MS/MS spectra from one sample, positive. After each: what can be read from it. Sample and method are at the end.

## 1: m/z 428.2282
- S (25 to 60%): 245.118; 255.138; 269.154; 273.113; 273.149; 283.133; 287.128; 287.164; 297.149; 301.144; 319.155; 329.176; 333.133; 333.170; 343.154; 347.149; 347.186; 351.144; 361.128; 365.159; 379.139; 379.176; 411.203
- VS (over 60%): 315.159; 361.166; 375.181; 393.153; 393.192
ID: Likely formula C21H30O8 ([M+NH4]+, ion C21H34NO8+). Estimated probability 0.94. tR 7.3 min.
Annotated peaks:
269.154: C18H21O2+
283.133: C18H19O3+
287.164: C18H23O3+
297.149: C19H21O3+
301.144: C18H21O4+
315.159: C19H23O4+
319.155: C18H23O5+
329.176: C20H25O4+ (CH9NO4 lost)
333.133: C18H21O6+ (C3H13NO2 lost)
333.170: C19H25O5+ (C2H9NO3 lost)
343.154: C20H23O5+ (CH11NO3 lost)
347.149: C19H23O6+ (C2H11NO2 lost)
347.186: C20H27O5+ (CH7NO3 lost)
351.144: C18H23O7+ (C3H11NO lost)
361.166: C20H25O6+ (CH9NO2 lost)
365.159: C19H25O7+ (C2H9NO lost)
375.181: C21H27O6+ (2 H2O + NH3 lost)
379.176: C20H27O7+ (CH7NO lost)
393.192: C21H29O7+ (H2O + NH3 lost)
411.203: C21H31O8+ (NH3 lost)

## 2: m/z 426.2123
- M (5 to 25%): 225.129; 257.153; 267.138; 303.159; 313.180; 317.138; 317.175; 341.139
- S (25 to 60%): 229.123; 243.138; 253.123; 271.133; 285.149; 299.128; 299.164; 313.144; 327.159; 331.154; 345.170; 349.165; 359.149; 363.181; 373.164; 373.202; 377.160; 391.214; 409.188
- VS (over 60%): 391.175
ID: Likely formula C21H28O8 ([M+NH4]+, ion C21H32NO8+). Estimated probability 0.99. tR 7.3 min.
Annotated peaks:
229.123: C15H17O2+
243.138: C16H19O2+
257.153: C17H21O2+
267.138: C18H19O2+
285.149: C18H21O3+
299.128: C18H19O4+
299.164: C19H23O3+
303.159: C18H23O4+
313.144: C19H21O4+
313.180: C20H25O3+
317.138: C18H21O5+
317.175: C19H25O4+
327.159: C20H23O4+ (CH9NO4 lost)
331.154: C19H23O5+ (C2H9NO3 lost)
341.139: C20H21O5+ (CH11NO3 lost)
345.170: C20H25O5+ (CH7NO3 lost)
349.165: C19H25O6+ (C2H7NO2 lost)
359.149: C20H23O6+ (CH9NO2 lost)
363.181: C20H27O6+ (CH5NO2 lost)
373.164: C21H25O6+ (2 H2O + NH3 lost)
377.160: C20H25O7+ (CH7NO lost)
391.175: C21H27O7+ (H2O + NH3 lost)

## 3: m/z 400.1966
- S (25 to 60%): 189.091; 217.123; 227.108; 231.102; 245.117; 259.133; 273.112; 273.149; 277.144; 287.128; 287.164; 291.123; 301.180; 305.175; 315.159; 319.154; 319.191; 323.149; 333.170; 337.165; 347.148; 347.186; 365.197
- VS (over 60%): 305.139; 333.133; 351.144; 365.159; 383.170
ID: Likely formula C19H26O8 ([M+NH4]+, ion C19H30NO8+). Estimated probability 0.96. tR 7.3 min.
Annotated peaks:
189.091: C12H13O2+
217.123: C14H17O2+
259.133: C16H19O3+
273.112: C16H17O4+
273.149: C17H21O3+
277.144: C16H21O4+
287.128: C17H19O4+
287.164: C18H23O3+
291.123: C16H19O5+
305.139: C17H21O5+ (C2H9NO3 lost)
305.175: C18H25O4+ (CH5NO4 lost)
319.154: C18H23O5+ (CH7NO3 lost)
323.149: C17H23O6+ (C2H7NO2 lost)
333.133: C18H21O6+ (CH9NO2 lost)
337.165: C18H25O6+ (CH5NO2 lost)
347.148: C19H23O6+ (2 H2O + NH3 lost)
351.144: C18H23O7+ (CH7NO lost)
365.159: C19H25O7+ (H2O + NH3 lost)
383.170: C19H27O8+ (NH3 lost)

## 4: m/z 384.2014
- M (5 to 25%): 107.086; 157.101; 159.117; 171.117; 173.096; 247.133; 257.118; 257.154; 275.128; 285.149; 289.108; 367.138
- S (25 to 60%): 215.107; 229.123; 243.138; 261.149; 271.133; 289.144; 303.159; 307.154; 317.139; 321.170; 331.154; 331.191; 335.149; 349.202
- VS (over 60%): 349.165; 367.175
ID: Likely formula C19H26O7 ([M+NH4]+, ion C19H30NO7+). Estimated probability 0.98. tR 7.3 min.
Annotated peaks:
107.086: C8H11+
157.101: C12H13+
159.117: C12H15+
171.117: C13H15+
173.096: C12H13O+
243.138: C16H19O2+
247.133: C15H19O3+
257.118: C16H17O3+
257.154: C17H21O2+
261.149: C16H21O3+
271.133: C17H19O3+
275.128: C16H19O4+
285.149: C18H21O3+ (CH9NO4 lost)
289.108: C16H17O5+ (C3H13NO2 lost)
289.144: C17H21O4+ (C2H9NO3 lost)
303.159: C18H23O4+ (CH7NO3 lost)
307.154: C17H23O5+ (C2H7NO2 lost)
317.139: C18H21O5+ (CH9NO2 lost)
321.170: C18H25O5+ (CH5NO2 lost)
331.154: C19H23O5+ (2 H2O + NH3 lost)
335.149: C18H23O6+ (CH7NO lost)
349.165: C19H25O6+ (H2O + NH3 lost)
367.175: C19H27O7+ (NH3 lost)

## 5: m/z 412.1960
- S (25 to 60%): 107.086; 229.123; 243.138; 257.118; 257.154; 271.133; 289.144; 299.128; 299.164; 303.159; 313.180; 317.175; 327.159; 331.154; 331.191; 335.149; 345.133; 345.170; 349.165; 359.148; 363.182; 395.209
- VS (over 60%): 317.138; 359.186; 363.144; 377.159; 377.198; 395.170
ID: Likely formula C20H26O8 ([M+NH4]+, ion C20H30NO8+). Estimated probability 0.96. tR 7.3 min.
Annotated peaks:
107.086: C8H11+
229.123: C15H17O2+
243.138: C16H19O2+
257.154: C17H21O2+
271.133: C17H19O3+
289.144: C17H21O4+
299.128: C18H19O4+
299.164: C19H23O3+
303.159: C18H23O4+
317.138: C18H21O5+ (C2H9NO3 lost)
317.175: C19H25O4+ (CH5NO4 lost)
331.154: C19H23O5+ (CH7NO3 lost)
335.149: C18H23O6+ (C2H7NO2 lost)
345.133: C19H21O6+ (CH9NO2 lost)
349.165: C19H25O6+ (CH5NO2 lost)
359.148: C20H23O6+ (2 H2O + NH3 lost)
363.144: C19H23O7+ (CH7NO lost)
377.159: C20H25O7+ (H2O + NH3 lost)
395.170: C20H27O8+ (NH3 lost)

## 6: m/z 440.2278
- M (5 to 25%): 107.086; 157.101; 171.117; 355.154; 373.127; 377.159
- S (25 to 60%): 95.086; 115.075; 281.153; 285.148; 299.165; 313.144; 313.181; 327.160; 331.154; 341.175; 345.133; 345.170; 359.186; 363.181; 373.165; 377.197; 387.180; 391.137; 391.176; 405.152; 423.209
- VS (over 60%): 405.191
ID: Likely formula C22H30O8 ([M+NH4]+, ion C22H34NO8+). Estimated probability 0.96. tR 7.3 min.
Annotated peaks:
95.086: C7H11+
107.086: C8H11+
115.075: C6H11O2+
157.101: C12H13+
171.117: C13H15+
281.153: C19H21O2+
299.165: C19H23O3+
313.144: C19H21O4+
313.181: C20H25O3+
327.160: C20H23O4+
331.154: C19H23O5+
341.175: C21H25O4+ (CH9NO4 lost)
345.133: C19H21O6+ (C3H13NO2 lost)
345.170: C20H25O5+ (C2H9NO3 lost)
355.154: C21H23O5+ (CH11NO3 lost)
359.186: C21H27O5+ (CH7NO3 lost)
363.181: C20H27O6+ (C2H7NO2 lost)
373.165: C21H25O6+ (CH9NO2 lost)
377.159: C20H25O7+ (C2H9NO lost)
377.197: C21H29O6+ (CH5NO2 lost)
387.180: C22H27O6+ (2 H2O + NH3 lost)
391.176: C21H27O7+ (CH7NO lost)
405.191: C22H29O7+ (H2O + NH3 lost)

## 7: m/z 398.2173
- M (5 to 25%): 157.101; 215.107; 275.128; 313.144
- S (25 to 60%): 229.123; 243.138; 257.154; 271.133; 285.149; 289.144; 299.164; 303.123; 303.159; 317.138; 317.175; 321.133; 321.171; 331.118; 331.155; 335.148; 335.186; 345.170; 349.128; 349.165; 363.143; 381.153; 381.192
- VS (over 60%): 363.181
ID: Likely formula C20H28O7 ([M+NH4]+, ion C20H32NO7+). Estimated probability 0.97. tR 7.4 min.
Annotated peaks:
157.101: C12H13+
215.107: C14H15O2+
257.154: C17H21O2+
271.133: C17H19O3+
285.149: C18H21O3+
289.144: C17H21O4+
299.164: C19H23O3+ (CH9NO4 lost)
303.123: C17H19O5+ (C3H13NO2 lost)
303.159: C18H23O4+ (C2H9NO3 lost)
313.144: C19H21O4+ (CH11NO3 lost)
317.138: C18H21O5+ (C2H11NO2 lost)
317.175: C19H25O4+ (CH7NO3 lost)
321.133: C17H21O6+ (C3H11NO lost)
321.171: C18H25O5+ (C2H7NO2 lost)
331.155: C19H23O5+ (CH9NO2 lost)
335.148: C18H23O6+ (C2H9NO lost)
335.186: C19H27O5+ (CH5NO2 lost)
345.170: C20H25O5+ (2 H2O + NH3 lost)
349.165: C19H25O6+ (CH7NO lost)
363.181: C20H27O6+ (H2O + NH3 lost)
381.192: C20H29O7+ (NH3 lost)

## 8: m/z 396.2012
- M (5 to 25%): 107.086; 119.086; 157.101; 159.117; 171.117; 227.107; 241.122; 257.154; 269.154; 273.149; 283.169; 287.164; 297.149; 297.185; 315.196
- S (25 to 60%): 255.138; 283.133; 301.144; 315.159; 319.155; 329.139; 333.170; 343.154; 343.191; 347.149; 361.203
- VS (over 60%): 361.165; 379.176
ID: Likely formula C20H26O7 ([M+NH4]+, ion C20H30NO7+). Estimated probability 0.99. tR 7.4 min.
Annotated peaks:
107.086: C8H11+
119.086: C9H11+
157.101: C12H13+
159.117: C12H15+
171.117: C13H15+
255.138: C17H19O2+
257.154: C17H21O2+
269.154: C18H21O2+
273.149: C17H21O3+
283.133: C18H19O3+
283.169: C19H23O2+
287.164: C18H23O3+
297.149: C19H21O3+ (CH9NO4 lost)
301.144: C18H21O4+ (C2H9NO3 lost)
315.159: C19H23O4+ (CH7NO3 lost)
319.155: C18H23O5+ (C2H7NO2 lost)
329.139: C19H21O5+ (CH9NO2 lost)
333.170: C19H25O5+ (CH5NO2 lost)
343.154: C20H23O5+ (2 H2O + NH3 lost)
347.149: C19H23O6+ (CH7NO lost)
361.165: C20H25O6+ (H2O + NH3 lost)
379.176: C20H27O7+ (NH3 lost)

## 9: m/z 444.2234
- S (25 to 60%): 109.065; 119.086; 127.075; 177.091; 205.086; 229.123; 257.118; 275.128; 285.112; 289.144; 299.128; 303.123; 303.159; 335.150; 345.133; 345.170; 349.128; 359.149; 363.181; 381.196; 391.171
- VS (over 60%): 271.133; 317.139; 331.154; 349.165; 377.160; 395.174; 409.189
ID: Likely formula C21H30O9 ([M+NH4]+, ion C21H34NO9+). Estimated probability 0.90. tR 7.4 min.
Annotated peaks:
109.065: C7H9O+
119.086: C9H11+
127.075: C7H11O2+
177.091: C11H13O2+
205.086: C12H13O3+
229.123: C15H17O2+
299.128: C18H19O4+
303.159: C18H23O4+
317.139: C18H21O5+
331.154: C19H23O5+
335.150: C18H23O6+
345.133: C19H21O6+ (C2H13NO3 lost)
345.170: C20H25O5+ (CH9NO4 lost)
349.128: C18H21O7+ (C3H13NO2 lost)
349.165: C19H25O6+ (C2H9NO3 lost)
359.149: C20H23O6+ (CH11NO3 lost)
363.181: C20H27O6+ (CH7NO3 lost)
377.160: C20H25O7+ (CH9NO2 lost)

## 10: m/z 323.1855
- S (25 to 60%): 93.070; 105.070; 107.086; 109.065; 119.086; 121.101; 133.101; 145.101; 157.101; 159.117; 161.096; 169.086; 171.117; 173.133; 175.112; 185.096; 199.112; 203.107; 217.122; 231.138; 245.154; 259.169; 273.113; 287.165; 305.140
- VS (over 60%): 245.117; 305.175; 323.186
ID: Composition C18H27O5+; not identified further. Estimated probability 0.99. tR 7.4 min.
Annotated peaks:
93.070: C7H9+
105.070: C8H9+
107.086: C8H11+
109.065: C7H9O+
119.086: C9H11+
121.101: C9H13+
133.101: C10H13+
145.101: C11H13+
157.101: C12H13+
159.117: C12H15+
161.096: C11H13O+
169.086: C9H13O3+
171.117: C13H15+
173.133: C13H17+
175.112: C12H15O+
203.107: C13H15O2+
217.122: C14H17O2+
231.138: C15H19O2+ (C3H8O3 lost)
245.117: C15H17O3+ (C3H10O2 lost)
245.154: C16H21O2+ (C2H6O3 lost)
259.169: C17H23O2+ (CH2O2 + H2O lost)
287.165: C18H23O3+ (2 H2O lost)
305.175: C18H25O4+ (H2O lost)
323.186: precursor

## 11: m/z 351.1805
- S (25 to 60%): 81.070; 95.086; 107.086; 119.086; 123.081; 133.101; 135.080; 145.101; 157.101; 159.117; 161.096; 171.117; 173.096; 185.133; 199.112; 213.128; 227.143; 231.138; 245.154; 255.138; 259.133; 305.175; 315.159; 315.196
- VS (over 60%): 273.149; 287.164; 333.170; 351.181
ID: Composition C19H27O6+; not identified further. Estimated probability 1.00. tR 7.4 min.
Annotated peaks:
81.070: C6H9+
95.086: C7H11+
107.086: C8H11+
119.086: C9H11+
123.081: C8H11O+
133.101: C10H13+
135.080: C9H11O+
145.101: C11H13+
157.101: C12H13+
159.117: C12H15+
161.096: C11H13O+
171.117: C13H15+
173.096: C12H13O+
185.133: C14H17+
199.112: C14H15O+
213.128: C15H17O+
227.143: C16H19O+
231.138: C15H19O2+
245.154: C16H21O2+
255.138: C17H19O2+ (C2H8O4 lost)
259.133: C16H19O3+ (C3H8O3 lost)
273.149: C17H21O3+ (C2H6O3 lost)
287.164: C18H23O3+ (CH2O2 + H2O lost)
305.175: C18H25O4+ (CH2O2 lost)
315.159: C19H23O4+ (2 H2O lost)
333.170: C19H25O5+ (H2O lost)
351.181: precursor

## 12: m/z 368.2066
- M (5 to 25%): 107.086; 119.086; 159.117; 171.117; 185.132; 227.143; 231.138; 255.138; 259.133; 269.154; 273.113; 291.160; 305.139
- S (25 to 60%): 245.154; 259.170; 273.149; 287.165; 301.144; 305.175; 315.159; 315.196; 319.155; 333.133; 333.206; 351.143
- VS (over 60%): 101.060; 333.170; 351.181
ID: Likely formula C19H26O6 ([M+NH4]+, ion C19H30NO6+). Estimated probability 0.99. tR 7.4 min.
Annotated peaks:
101.060: C5H9O2+
107.086: C8H11+
119.086: C9H11+
159.117: C12H15+
171.117: C13H15+
185.132: C14H17+
227.143: C16H19O+
231.138: C15H19O2+
245.154: C16H21O2+
255.138: C17H19O2+
259.133: C16H19O3+
259.170: C17H23O2+
269.154: C18H21O2+ (CH9NO4 lost)
273.113: C16H17O4+ (C3H13NO2 lost)
273.149: C17H21O3+ (C2H9NO3 lost)
287.165: C18H23O3+ (CH7NO3 lost)
291.160: C17H23O4+ (C2H7NO2 lost)
301.144: C18H21O4+ (CH9NO2 lost)
305.139: C17H21O5+ (C2H9NO lost)
305.175: C18H25O4+ (CH5NO2 lost)
315.159: C19H23O4+ (2 H2O + NH3 lost)
319.155: C18H23O5+ (CH7NO lost)
333.170: C19H25O5+ (H2O + NH3 lost)
351.181: C19H27O6+ (NH3 lost)

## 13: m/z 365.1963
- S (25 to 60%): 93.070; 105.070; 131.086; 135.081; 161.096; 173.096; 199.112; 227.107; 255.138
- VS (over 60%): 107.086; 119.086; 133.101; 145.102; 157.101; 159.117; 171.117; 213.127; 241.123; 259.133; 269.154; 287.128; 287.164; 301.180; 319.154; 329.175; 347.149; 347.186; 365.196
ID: Composition C20H29O6+; not identified further. Estimated probability 0.99. tR 7.4 min.
Annotated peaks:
93.070: C7H9+
105.070: C8H9+
107.086: C8H11+
119.086: C9H11+
131.086: C10H11+
133.101: C10H13+
135.081: C9H11O+
145.102: C11H13+
157.101: C12H13+
159.117: C12H15+
161.096: C11H13O+
171.117: C13H15+
173.096: C12H13O+
199.112: C14H15O+
213.127: C15H17O+
255.138: C17H19O2+
259.133: C16H19O3+
269.154: C18H21O2+ (C2H8O4 lost)
287.128: C17H19O4+ (C3H10O2 lost)
287.164: C18H23O3+ (C2H6O3 lost)
301.180: C19H25O3+ (CH2O2 + H2O lost)
319.154: C18H23O5+ (C2H6O lost)
329.175: C20H25O4+ (2 H2O lost)
347.186: C20H27O5+ (H2O lost)
365.196: precursor

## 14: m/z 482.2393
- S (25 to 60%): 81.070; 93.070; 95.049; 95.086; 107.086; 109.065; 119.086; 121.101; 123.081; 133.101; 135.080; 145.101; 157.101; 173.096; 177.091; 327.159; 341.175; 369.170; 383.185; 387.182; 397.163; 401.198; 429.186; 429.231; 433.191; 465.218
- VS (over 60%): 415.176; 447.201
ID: Likely formula C24H32O9 ([M+NH4]+, ion C24H36NO9+). Estimated probability 0.97. tR 7.4 min.
Annotated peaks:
81.070: C6H9+
93.070: C7H9+
95.049: C6H7O+
95.086: C7H11+
107.086: C8H11+
109.065: C7H9O+
119.086: C9H11+
121.101: C9H13+
123.081: C8H11O+
133.101: C10H13+
135.080: C9H11O+
145.101: C11H13+
157.101: C12H13+
173.096: C12H13O+
177.091: C11H13O2+
341.175: C21H25O4+
369.170: C22H25O5+
383.185: C23H27O5+ (CH9NO4 lost)
387.182: C22H27O6+ (C2H9NO3 lost)
415.176: C23H27O7+ (CH9NO2 lost)
447.201: C24H31O8+ (H2O + NH3 lost)

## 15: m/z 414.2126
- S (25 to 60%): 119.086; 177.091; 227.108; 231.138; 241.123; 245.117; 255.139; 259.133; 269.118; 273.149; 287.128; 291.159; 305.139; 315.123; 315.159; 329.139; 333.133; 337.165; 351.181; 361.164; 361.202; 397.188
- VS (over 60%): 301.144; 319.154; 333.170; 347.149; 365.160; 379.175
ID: Likely formula C20H28O8 ([M+NH4]+, ion C20H32NO8+). Estimated probability 0.98. tR 7.4 min.
Annotated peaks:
119.086: C9H11+
177.091: C11H13O2+
231.138: C15H19O2+
255.139: C17H19O2+
269.118: C17H17O3+
273.149: C17H21O3+
287.128: C17H19O4+
291.159: C17H23O4+
301.144: C18H21O4+
305.139: C17H21O5+
315.123: C18H19O5+ (C2H13NO3 lost)
315.159: C19H23O4+ (CH9NO4 lost)
319.154: C18H23O5+ (C2H9NO3 lost)
329.139: C19H21O5+ (CH11NO3 lost)
333.133: C18H21O6+ (C2H11NO2 lost)
333.170: C19H25O5+ (CH7NO3 lost)
337.165: C18H25O6+ (C2H7NO2 lost)
347.149: C19H23O6+ (CH9NO2 lost)
351.181: C19H27O6+ (CH5NO2 lost)
361.164: C20H25O6+ (2 H2O + NH3 lost)
365.160: C19H25O7+ (CH7NO lost)
379.175: C20H27O7+ (H2O + NH3 lost)

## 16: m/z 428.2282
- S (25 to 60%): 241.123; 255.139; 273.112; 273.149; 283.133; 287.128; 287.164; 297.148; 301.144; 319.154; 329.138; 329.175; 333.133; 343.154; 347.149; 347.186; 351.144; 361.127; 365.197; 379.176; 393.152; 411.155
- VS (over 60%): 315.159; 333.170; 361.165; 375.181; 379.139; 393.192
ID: Likely formula C21H30O8 ([M+NH4]+, ion C21H34NO8+). Estimated probability 0.95. tR 7.4 min.
Annotated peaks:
283.133: C18H19O3+
287.164: C18H23O3+
297.148: C19H21O3+
301.144: C18H21O4+
315.159: C19H23O4+
319.154: C18H23O5+
329.138: C19H21O5+ (C2H13NO3 lost)
329.175: C20H25O4+ (CH9NO4 lost)
333.133: C18H21O6+ (C3H13NO2 lost)
333.170: C19H25O5+ (C2H9NO3 lost)
343.154: C20H23O5+ (CH11NO3 lost)
347.149: C19H23O6+ (C2H11NO2 lost)
347.186: C20H27O5+ (CH7NO3 lost)
351.144: C18H23O7+ (C3H11NO lost)
361.165: C20H25O6+ (CH9NO2 lost)
365.197: C20H29O6+ (CH5NO2 lost)
375.181: C21H27O6+ (2 H2O + NH3 lost)
379.176: C20H27O7+ (CH7NO lost)
393.192: C21H29O7+ (H2O + NH3 lost)

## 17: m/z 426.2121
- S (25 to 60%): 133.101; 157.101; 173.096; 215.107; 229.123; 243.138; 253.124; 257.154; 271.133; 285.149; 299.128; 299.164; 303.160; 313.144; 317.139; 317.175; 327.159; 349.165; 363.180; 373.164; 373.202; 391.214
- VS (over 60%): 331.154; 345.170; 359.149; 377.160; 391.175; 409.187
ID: Likely formula C21H28O8 ([M+NH4]+, ion C21H32NO8+). Estimated probability 0.93. tR 7.4 min.
Annotated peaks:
133.101: C10H13+
157.101: C12H13+
173.096: C12H13O+
215.107: C14H15O2+
229.123: C15H17O2+
243.138: C16H19O2+
257.154: C17H21O2+
285.149: C18H21O3+
299.128: C18H19O4+
299.164: C19H23O3+
303.160: C18H23O4+
313.144: C19H21O4+
317.139: C18H21O5+
317.175: C19H25O4+
327.159: C20H23O4+ (CH9NO4 lost)
331.154: C19H23O5+ (C2H9NO3 lost)
345.170: C20H25O5+ (CH7NO3 lost)
349.165: C19H25O6+ (C2H7NO2 lost)
359.149: C20H23O6+ (CH9NO2 lost)
363.180: C20H27O6+ (CH5NO2 lost)
373.164: C21H25O6+ (2 H2O + NH3 lost)
377.160: C20H25O7+ (CH7NO lost)
391.175: C21H27O7+ (H2O + NH3 lost)
409.187: C21H29O8+ (NH3 lost)

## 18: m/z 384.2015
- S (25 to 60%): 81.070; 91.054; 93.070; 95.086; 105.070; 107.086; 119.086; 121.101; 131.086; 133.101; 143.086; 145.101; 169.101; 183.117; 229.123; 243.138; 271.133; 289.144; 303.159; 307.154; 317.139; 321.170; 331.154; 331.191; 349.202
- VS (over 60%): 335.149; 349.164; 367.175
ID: Likely formula C19H26O7 ([M+NH4]+, ion C19H30NO7+). Estimated probability 0.94. tR 7.4 min.
Annotated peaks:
81.070: C6H9+
91.054: C7H7+
93.070: C7H9+
95.086: C7H11+
105.070: C8H9+
107.086: C8H11+
119.086: C9H11+
121.101: C9H13+
131.086: C10H11+
133.101: C10H13+
143.086: C11H11+
145.101: C11H13+
169.101: C13H13+
183.117: C14H15+
243.138: C16H19O2+
271.133: C17H19O3+
289.144: C17H21O4+ (C2H9NO3 lost)
303.159: C18H23O4+ (CH7NO3 lost)
307.154: C17H23O5+ (C2H7NO2 lost)
317.139: C18H21O5+ (CH9NO2 lost)
321.170: C18H25O5+ (CH5NO2 lost)
331.154: C19H23O5+ (2 H2O + NH3 lost)
335.149: C18H23O6+ (CH7NO lost)
349.164: C19H25O6+ (H2O + NH3 lost)
367.175: C19H27O7+ (NH3 lost)

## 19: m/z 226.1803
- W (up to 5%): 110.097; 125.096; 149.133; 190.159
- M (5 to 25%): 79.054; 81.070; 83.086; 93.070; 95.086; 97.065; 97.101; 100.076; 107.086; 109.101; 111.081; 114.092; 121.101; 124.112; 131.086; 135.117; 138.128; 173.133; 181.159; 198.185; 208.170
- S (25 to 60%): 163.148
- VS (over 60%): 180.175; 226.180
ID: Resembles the [M+H-H2O]+ spectrum of Brassylic acid (O=C(O)CCCCCCCCCCCC(=O)O, m/z 227.1642); the precursor differs by +HN -O. That gives C13H24NO2+. Suggests O replaced by NH (such as acid to amide). The scaffold is a hypothesis. tR 7.4 min.
Annotated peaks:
79.054: C6H7+
81.070: C6H9+
83.086: C6H11+
93.070: C7H9+
95.086: C7H11+
97.065: C6H9O+
97.101: C7H13+
100.076: C5H10NO+
107.086: C8H11+
109.101: C8H13+
110.097: C7H12N+
111.081: C7H11O+
114.092: C6H12NO+
121.101: C9H13+
124.112: C8H14N+
125.096: C8H13O+
131.086: C10H11+ (C3H13NO2 lost)
135.117: C10H15+ (C3H9NO2 lost)
138.128: C9H16N+ (C4H8O2 lost)
149.133: C11H17+ (C2H7NO2 lost)
163.148: C12H19+ (CH5NO2 lost)
173.133: C13H17+ (2 H2O + NH3 lost)
180.175: C12H22N+ (CH2O2 lost)
181.159: C12H21O+ (CH3NO lost)
190.159: C13H20N+ (2 H2O lost)
208.170: C13H22NO+ (H2O lost)
226.180: precursor

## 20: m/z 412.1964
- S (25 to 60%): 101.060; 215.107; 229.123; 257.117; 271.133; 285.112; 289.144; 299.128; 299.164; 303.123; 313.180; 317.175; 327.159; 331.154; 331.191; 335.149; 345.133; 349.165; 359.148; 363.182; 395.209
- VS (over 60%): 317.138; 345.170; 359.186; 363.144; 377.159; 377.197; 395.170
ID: Likely formula C20H26O8 ([M+NH4]+, ion C20H30NO8+). Estimated probability 0.98. tR 7.4 min.
Annotated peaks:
101.060: C5H9O2+
215.107: C14H15O2+
229.123: C15H17O2+
271.133: C17H19O3+
285.112: C17H17O4+
289.144: C17H21O4+
299.128: C18H19O4+
299.164: C19H23O3+
303.123: C17H19O5+
317.138: C18H21O5+ (C2H9NO3 lost)
317.175: C19H25O4+ (CH5NO4 lost)
331.154: C19H23O5+ (CH7NO3 lost)
335.149: C18H23O6+ (C2H7NO2 lost)
345.133: C19H21O6+ (CH9NO2 lost)
349.165: C19H25O6+ (CH5NO2 lost)
363.144: C19H23O7+ (CH7NO lost)
377.159: C20H25O7+ (H2O + NH3 lost)
395.170: C20H27O8+ (NH3 lost)

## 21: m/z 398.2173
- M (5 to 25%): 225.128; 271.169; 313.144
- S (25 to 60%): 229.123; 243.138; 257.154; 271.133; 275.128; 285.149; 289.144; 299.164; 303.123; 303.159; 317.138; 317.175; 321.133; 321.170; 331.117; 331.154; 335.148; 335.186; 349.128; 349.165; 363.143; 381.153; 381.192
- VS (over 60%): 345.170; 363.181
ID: Likely formula C20H28O7 ([M+NH4]+, ion C20H32NO7+). Estimated probability 0.96. tR 7.5 min.
Annotated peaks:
257.154: C17H21O2+
271.133: C17H19O3+
271.169: C18H23O2+
285.149: C18H21O3+
289.144: C17H21O4+
299.164: C19H23O3+ (CH9NO4 lost)
303.123: C17H19O5+ (C3H13NO2 lost)
303.159: C18H23O4+ (C2H9NO3 lost)
313.144: C19H21O4+ (CH11NO3 lost)
317.138: C18H21O5+ (C2H11NO2 lost)
317.175: C19H25O4+ (CH7NO3 lost)
321.133: C17H21O6+ (C3H11NO lost)
321.170: C18H25O5+ (C2H7NO2 lost)
331.154: C19H23O5+ (CH9NO2 lost)
335.148: C18H23O6+ (C2H9NO lost)
335.186: C19H27O5+ (CH5NO2 lost)
345.170: C20H25O5+ (2 H2O + NH3 lost)
349.165: C19H25O6+ (CH7NO lost)
363.181: C20H27O6+ (H2O + NH3 lost)
381.192: C20H29O7+ (NH3 lost)

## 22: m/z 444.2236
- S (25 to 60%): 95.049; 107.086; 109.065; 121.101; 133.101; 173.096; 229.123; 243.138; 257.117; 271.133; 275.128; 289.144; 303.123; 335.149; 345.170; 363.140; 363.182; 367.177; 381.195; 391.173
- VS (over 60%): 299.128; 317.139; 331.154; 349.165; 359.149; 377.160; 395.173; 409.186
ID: Likely formula C21H30O9 ([M+NH4]+, ion C21H34NO9+). Estimated probability 0.97. tR 7.5 min.
Annotated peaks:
95.049: C6H7O+
107.086: C8H11+
109.065: C7H9O+
121.101: C9H13+
133.101: C10H13+
173.096: C12H13O+
229.123: C15H17O2+
243.138: C16H19O2+
299.128: C18H19O4+
317.139: C18H21O5+
331.154: C19H23O5+
335.149: C18H23O6+
345.170: C20H25O5+ (CH9NO4 lost)
349.165: C19H25O6+ (C2H9NO3 lost)
359.149: C20H23O6+ (CH11NO3 lost)
367.177: C19H27O7+ (C2H7NO2 lost)
377.160: C20H25O7+ (CH9NO2 lost)
409.186: C21H29O8+ (H2O + NH3 lost)

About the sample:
Source given for the study: environmental samples
MS platform: Q Exactive
Study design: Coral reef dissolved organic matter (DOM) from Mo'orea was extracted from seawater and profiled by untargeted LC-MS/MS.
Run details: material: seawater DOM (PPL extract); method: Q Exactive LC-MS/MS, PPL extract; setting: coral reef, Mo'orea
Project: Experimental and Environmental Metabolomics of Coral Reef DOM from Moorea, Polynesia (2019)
